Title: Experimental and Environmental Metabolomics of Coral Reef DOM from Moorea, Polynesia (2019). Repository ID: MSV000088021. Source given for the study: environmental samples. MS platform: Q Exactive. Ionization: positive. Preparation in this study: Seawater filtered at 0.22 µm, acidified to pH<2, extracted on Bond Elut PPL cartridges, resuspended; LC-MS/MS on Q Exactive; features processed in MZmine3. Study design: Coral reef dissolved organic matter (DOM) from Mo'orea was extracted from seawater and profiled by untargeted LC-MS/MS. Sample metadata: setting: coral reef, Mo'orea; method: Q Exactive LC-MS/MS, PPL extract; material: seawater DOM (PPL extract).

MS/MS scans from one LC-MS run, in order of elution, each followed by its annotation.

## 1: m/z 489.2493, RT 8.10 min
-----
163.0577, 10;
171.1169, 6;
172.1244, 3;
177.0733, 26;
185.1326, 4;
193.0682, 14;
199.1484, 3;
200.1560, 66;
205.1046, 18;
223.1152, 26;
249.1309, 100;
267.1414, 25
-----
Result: No confident match or formula.

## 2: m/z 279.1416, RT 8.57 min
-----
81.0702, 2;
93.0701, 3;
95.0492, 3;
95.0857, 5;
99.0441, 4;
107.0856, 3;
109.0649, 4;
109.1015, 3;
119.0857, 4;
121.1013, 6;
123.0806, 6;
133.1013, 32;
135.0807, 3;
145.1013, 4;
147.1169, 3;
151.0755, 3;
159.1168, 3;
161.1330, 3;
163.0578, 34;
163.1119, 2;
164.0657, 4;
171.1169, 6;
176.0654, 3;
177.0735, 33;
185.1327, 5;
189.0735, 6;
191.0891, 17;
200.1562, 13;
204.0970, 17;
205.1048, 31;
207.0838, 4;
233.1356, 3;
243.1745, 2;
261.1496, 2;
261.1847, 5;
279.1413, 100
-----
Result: Peaks explained: 205.1048 C13H17S+, 177.0735 C11H13S+, 163.0578 C10H11S+, 133.1013 C10H13+. Precursor ion composition C16H23O2S+; no structure assigned.

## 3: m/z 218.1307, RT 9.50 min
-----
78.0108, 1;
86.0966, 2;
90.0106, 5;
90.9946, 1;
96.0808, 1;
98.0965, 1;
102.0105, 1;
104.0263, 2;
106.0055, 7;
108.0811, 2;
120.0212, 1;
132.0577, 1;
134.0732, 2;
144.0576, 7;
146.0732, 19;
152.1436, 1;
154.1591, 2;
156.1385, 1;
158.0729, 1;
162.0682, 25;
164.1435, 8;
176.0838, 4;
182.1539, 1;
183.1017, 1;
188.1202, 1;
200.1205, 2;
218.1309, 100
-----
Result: Fragment formulas: 164.1435 C11H18N+, 162.0682 C7H13ClNO+, 146.0732 C7H13ClN+. Ion C11H21ClNO+, likely [M+H]+ of C11H20ClNO; structure open.
Candidates for C11H20ClNO [M+H]+, with the chance of each: CCCCN(C=C(Cl)C=O)CCCC (in silico): 0.17 | not listed: 0.83

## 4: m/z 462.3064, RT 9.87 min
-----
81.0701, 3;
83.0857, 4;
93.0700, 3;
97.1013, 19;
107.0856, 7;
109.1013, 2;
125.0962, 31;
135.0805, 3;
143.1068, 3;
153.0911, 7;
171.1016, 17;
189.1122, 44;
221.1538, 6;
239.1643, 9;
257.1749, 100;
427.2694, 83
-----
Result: Fragments: 427.2694 C23H39O7+, 257.1749 C14H25O4+. Ion C23H44NO8+, likely [M+NH4]+ of C23H40O8; structure open.
Candidates for C23H40O8 [M+NH4]+, with the chance of each: CC(C)(COC(=O)CCCCCCCC(=O)O)COC(=O)CCCCCCCC(=O)O (in silico): 0.13 | O=C(O)CCCCCCCC(=O)OCCCCCOC(=O)CCCCCCCC(=O)O (in silico): 0.03 | not listed: 0.84

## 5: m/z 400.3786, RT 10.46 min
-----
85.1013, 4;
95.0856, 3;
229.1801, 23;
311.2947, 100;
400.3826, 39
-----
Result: Main product ions: 311.2947 C20H39O2+, 229.1801 C13H25O3+, 85.1013 C6H13+. Ion C24H50NO3+, likely [M]+ of C24H50NO3; structure open.
Candidates for C24H50NO3 [M]+, with the chance of each: 2-hydroxyethyl-dimethyl-(2-octadecanoyloxyethyl)azanium, CCCCCCCCCCCCCCCCCC(=O)OCC[N+](C)(C)CCO: 0.49 | not listed: 0.51

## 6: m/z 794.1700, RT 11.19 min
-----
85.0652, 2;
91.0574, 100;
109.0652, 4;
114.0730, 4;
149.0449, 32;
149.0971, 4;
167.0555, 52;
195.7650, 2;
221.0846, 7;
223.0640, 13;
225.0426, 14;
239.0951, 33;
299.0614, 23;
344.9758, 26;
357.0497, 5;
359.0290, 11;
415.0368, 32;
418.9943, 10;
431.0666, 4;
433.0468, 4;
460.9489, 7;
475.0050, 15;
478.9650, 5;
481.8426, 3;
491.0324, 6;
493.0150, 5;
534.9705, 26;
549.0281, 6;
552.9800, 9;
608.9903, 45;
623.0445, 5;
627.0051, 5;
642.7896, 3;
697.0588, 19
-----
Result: Not annotated.

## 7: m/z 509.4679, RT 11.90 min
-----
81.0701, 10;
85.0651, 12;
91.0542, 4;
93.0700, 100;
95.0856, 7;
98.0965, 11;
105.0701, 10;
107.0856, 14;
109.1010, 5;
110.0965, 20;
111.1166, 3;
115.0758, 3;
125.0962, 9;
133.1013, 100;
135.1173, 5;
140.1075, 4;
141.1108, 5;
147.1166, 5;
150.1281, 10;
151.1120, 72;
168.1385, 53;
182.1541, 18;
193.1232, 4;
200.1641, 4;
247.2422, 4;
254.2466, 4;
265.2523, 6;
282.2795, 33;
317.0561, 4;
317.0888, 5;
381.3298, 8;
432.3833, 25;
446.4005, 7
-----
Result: Ion formula C31H61N2O3+; adduct and structure open. This ion alone may not settle the call.
